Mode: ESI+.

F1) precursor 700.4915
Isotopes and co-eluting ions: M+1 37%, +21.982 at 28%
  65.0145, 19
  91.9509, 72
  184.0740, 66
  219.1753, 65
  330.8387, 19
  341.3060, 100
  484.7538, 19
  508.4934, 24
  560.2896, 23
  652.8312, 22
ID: PC 30:3, C38H70NO8P, [M+H]+; phosphatidylcholine by its class-specific fragments. Sum composition; the individual chains are not resolved. Retention 5.5 min. Collision energy 27.5.
Fragment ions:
  341.3060 = C21H41O3+
  219.1753 = C15H23O+
  184.0740 = C5H15NO4P+

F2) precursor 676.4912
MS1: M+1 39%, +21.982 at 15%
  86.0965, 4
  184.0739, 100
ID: [M+H]+ of PC 28:1, C36H70NO8P. Confidence 1.00. Retention 6.0 min. Collision energy 27.5.
Fragment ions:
  184.0739 = C5H15NO4P+

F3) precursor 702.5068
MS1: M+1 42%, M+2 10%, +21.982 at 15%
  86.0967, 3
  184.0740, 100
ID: [M+H]+ of PC 30:2, C38H72NO8P. Confidence 0.97. Retention 6.2 min. Collision energy 27.5.
Fragment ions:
  184.0740 = C5H15NO4P+

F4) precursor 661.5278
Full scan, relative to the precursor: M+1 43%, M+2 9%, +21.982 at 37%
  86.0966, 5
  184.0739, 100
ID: [M+H]+ of SM 31:1;O2, C36H73N2O6P. Confidence 1.00. Retention 6.2 min. Collision energy 27.5.
Fragment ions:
  184.0739 = C5H15NO4P+
  86.0966 = C5H12N+

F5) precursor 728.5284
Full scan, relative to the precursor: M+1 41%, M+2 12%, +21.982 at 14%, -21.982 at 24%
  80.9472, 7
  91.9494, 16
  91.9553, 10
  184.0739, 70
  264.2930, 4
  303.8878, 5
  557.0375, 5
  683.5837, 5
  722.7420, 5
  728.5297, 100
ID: Unassigned. Retention 6.4 min. Collision energy 27.5.

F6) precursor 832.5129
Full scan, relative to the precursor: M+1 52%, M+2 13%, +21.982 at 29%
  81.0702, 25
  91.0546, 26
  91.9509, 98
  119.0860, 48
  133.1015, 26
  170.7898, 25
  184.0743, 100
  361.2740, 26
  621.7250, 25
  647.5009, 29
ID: C46H75NO10P+; most likely C46H74NO10P as [M+H]+. No structure assigned. Likely class: Glycerophospholipids. Confidence 0.91. Retention 6.8 min. Collision energy 27.5.
Fragment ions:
  361.2740 = C23H37O3+
  184.0743 = C5H15NO4P+
  133.1015 = C10H13+
  119.0860 = C9H11+
  91.0546 = C7H7+
  81.0702 = C6H9+

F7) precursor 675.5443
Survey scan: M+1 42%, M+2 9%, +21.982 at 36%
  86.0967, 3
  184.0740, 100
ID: C37H76N2O6P+; most likely C37H75N2O6P as [M+H]+. No structure assigned. Confidence 0.95. Retention 6.8 min. Collision energy 27.5.
Fragment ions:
  184.0740 = C5H15NO4P+

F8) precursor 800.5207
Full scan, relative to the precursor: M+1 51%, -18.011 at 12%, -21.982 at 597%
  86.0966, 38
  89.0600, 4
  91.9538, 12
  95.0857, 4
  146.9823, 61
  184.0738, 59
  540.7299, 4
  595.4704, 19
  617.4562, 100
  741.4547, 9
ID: C44H76NNaO8P+; most likely C44H76NO8P as [M+Na]+. No structure assigned. Likely class: Glycerophospholipids. Confidence 0.91. Retention 6.9 min. Collision energy 27.5.
Fragment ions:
  741.4547 = C41H67NaO8P+ (loss of C3H9N)
  146.9823 = C2H5NaO4P+
  86.0966 = C5H12N+

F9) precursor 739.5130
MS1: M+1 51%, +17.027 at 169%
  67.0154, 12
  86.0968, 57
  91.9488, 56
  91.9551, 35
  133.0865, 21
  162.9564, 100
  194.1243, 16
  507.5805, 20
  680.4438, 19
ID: [M+K]+ of SM 34:2;O2, C39H77N2O6P. Another ion of the same compound would help confirm this. Confidence 0.91. Retention 7.2 min. Collision energy 27.5.
Fragment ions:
  680.4438 = C36H68KNO6P+ (loss of C3H9N)
  162.9564 = C2H5KO4P+
  86.0968 = C5H12N+

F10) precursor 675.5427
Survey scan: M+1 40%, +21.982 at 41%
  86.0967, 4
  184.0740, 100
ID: C37H76N2O6P+; most likely C37H75N2O6P as [M+H]+. No structure assigned. Confidence 0.97. Retention 7.2 min. Collision energy 27.5.
Fragment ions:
  184.0740 = C5H15NO4P+
  86.0967 = C5H12N+

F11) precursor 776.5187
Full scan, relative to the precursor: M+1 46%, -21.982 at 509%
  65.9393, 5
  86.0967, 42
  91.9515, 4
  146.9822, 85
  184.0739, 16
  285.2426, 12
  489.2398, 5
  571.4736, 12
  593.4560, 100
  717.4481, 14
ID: The ion is C42H76NNaO8P+. Likely class: Glycerophospholipids. Confidence 0.93. Retention 7.3 min. Collision energy 27.5.
Fragment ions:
  717.4481 = C39H67NaO8P+ (loss of C3H9N)
  489.2398 = C25H39NaO6P+
  285.2426 = C17H33O3+
  146.9822 = C2H5NaO4P+
  86.0967 = C5H12N+

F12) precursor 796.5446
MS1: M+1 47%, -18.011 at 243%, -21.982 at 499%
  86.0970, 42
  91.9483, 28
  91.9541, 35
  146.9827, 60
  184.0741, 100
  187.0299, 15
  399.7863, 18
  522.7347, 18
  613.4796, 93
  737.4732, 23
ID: The ion is C42H80NNaO9P+. Likely class: Glycerophospholipids. Another ion of the same compound would help confirm this. Confidence 0.91. Retention 7.3 min. Collision energy 27.5.
Fragment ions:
  737.4732 = C39H71NaO9P+ (loss of C3H9N)
  146.9827 = C2H5NaO4P+
  86.0970 = C5H12N+

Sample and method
Mass spectrometer: Thermo Q Exactive Orbitrap
Run type: pooled QC
Sample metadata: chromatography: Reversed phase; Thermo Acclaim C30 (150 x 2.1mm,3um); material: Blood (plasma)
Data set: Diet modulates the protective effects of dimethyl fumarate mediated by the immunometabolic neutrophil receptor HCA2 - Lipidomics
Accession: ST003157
